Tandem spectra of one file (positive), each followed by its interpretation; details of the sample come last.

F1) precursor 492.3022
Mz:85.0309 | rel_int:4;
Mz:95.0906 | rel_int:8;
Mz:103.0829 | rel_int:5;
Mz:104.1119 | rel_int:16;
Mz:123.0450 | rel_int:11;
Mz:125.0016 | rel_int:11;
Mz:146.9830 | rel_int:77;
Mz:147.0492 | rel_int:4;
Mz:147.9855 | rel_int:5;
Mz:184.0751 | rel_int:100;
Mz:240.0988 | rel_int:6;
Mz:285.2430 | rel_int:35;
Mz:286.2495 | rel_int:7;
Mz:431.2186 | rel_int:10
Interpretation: Composition C24H47NO7P+; not identified further. Class: Glycerophospholipids. RT 5.9 min.
Assigned peaks: m/z 285.2430 C17H33O3+; m/z 123.0450 C7H7O2+

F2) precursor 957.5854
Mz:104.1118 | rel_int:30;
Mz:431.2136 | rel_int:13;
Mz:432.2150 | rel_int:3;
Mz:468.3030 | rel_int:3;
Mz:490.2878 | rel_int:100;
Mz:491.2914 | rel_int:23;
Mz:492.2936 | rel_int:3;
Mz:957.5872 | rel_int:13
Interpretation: Composition C44H92N2NaO14P2+; not identified further. Class: Glycerophospholipids. RT 6.0 min.

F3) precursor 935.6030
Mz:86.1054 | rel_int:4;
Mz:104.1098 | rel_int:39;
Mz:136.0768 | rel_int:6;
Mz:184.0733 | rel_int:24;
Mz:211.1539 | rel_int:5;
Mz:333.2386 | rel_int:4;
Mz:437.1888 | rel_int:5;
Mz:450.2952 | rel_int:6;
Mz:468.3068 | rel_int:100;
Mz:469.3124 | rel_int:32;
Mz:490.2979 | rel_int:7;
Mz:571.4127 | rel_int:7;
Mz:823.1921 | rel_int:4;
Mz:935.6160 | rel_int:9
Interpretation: Composition C44H93N2O14P2+; not identified further. Class: Glycerophospholipids. RT 6.0 min.
Assigned peaks: m/z 935.6160 C44H93N2O14P2+ precursor; m/z 136.0768 C8H10NO+

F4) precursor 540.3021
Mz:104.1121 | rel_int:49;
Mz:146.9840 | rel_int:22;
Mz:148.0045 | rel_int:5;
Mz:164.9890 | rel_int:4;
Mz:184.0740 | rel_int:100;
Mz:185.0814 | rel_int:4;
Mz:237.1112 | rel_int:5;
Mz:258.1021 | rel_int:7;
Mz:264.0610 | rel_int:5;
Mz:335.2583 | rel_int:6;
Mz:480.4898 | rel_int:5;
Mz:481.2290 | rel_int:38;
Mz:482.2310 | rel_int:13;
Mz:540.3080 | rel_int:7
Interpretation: Composition C26H48NNaO7P+; not identified further. Class: Glycerophospholipids. RT 6.1 min.
Assigned peaks: m/z 540.3080 C26H48NNaO7P+ precursor; m/z 335.2583 C21H35O3+; m/z 264.0610 C7H16NNaO6P+; m/z 185.0814 C9H13O4+; m/z 146.9840 C4H4O4P+

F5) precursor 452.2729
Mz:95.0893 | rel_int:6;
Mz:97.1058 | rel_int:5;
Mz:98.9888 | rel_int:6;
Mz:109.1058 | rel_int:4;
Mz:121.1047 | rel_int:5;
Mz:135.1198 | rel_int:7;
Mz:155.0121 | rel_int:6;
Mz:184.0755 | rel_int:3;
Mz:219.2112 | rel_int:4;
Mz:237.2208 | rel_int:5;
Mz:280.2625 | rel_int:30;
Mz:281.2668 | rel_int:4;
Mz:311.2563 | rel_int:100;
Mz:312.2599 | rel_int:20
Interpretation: [M+H]+ of LPE 16:1, C21H42NO7P (rule-based lipid annotation). RT 6.1 min.
Assigned peaks: m/z 237.2208 C16H29O+

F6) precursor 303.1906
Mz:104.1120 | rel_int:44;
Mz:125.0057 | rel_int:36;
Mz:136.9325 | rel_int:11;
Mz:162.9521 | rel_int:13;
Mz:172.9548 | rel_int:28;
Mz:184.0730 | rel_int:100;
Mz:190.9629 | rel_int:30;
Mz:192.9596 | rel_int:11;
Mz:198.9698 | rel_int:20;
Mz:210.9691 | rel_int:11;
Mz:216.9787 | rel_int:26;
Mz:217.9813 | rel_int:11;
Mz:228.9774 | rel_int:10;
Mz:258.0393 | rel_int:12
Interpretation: No annotation. RT 6.3 min.

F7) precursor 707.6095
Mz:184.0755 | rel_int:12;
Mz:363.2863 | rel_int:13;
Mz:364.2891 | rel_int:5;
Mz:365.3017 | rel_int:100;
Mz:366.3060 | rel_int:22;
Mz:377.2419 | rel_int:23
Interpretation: Composition C42H84NaO6+; not identified further. RT 8.8 min.
Assigned peaks: m/z 365.3017 C21H42NaO3+; m/z 363.2863 C21H40NaO3+

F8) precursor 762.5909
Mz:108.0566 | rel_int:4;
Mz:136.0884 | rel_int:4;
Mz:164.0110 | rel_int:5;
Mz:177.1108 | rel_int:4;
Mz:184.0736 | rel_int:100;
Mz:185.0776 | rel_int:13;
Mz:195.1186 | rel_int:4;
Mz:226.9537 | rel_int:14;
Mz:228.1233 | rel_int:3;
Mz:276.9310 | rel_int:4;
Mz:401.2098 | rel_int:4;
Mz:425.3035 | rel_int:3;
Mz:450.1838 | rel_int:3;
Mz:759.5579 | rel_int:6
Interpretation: Level 3: PC 34:0 | C42H84NO8P | [M+H]+. Sum composition; the individual chains are not resolved. RT 10.3 min.
Assigned peaks: m/z 401.2098 C20H34O6P+; m/z 164.0110 C4H7NO4P+

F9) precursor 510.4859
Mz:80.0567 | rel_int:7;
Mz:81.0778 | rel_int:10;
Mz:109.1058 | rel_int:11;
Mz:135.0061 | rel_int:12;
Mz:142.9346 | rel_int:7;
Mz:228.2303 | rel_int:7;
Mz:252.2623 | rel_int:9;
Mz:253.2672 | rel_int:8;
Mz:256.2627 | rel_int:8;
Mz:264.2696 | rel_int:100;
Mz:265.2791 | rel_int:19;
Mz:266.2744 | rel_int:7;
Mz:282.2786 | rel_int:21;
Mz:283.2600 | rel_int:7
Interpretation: ceramide; Cer 18:1;O2/14:0; C32H63NO3; [M+H]+. RT 10.9 min.
Assigned peaks: m/z 282.2786 C18H36NO+; m/z 264.2696 C18H34N+

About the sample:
Species: Mus musculus
MS platform: maXis 4G
Preparation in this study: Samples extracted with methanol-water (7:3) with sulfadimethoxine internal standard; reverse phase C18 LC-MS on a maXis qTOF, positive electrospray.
This injection: treatment: PLT bile acid gavage; extract: methanol-water (7:3); material: colon
Title: Bile acids gavage experiment
